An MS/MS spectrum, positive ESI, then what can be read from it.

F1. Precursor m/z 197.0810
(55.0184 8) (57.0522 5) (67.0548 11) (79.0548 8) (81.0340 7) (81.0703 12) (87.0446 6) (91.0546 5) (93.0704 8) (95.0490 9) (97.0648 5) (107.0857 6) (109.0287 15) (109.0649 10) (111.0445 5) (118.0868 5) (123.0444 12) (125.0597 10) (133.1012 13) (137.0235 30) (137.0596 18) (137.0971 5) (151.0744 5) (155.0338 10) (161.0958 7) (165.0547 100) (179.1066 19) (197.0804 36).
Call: The ion is C10H13O4+. Retention 1.9 min.
Peak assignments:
- m/z 197.0804 C10H13O4+ (precursor)
- m/z 165.0547 C9H9O3+
- m/z 155.0338 C7H7O4+
- m/z 137.0596 C8H9O2+
- m/z 137.0235 C7H5O3+
- m/z 125.0597 C7H9O2+
- m/z 123.0444 C7H7O2+
- m/z 111.0445 C6H7O2+
- m/z 109.0649 C7H9O+
- m/z 109.0287 C6H5O2+
- m/z 107.0857 C8H11+
- m/z 97.0648 C6H9O+
- m/z 95.0490 C6H7O+
- m/z 93.0704 C7H9+
- m/z 91.0546 C7H7+
- m/z 87.0446 C4H7O2+
- m/z 81.0703 C6H9+
- m/z 81.0340 C5H5O+
- m/z 79.0548 C6H7+
- m/z 67.0548 C5H7+
- m/z 55.0184 C3H3O+

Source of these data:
Source given for the study: environmental samples
MS platform: Q Exactive HF
Preparation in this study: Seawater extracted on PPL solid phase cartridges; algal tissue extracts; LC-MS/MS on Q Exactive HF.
Sample: material: algal tissue extract; setting: kelp forest site 1
Dataset: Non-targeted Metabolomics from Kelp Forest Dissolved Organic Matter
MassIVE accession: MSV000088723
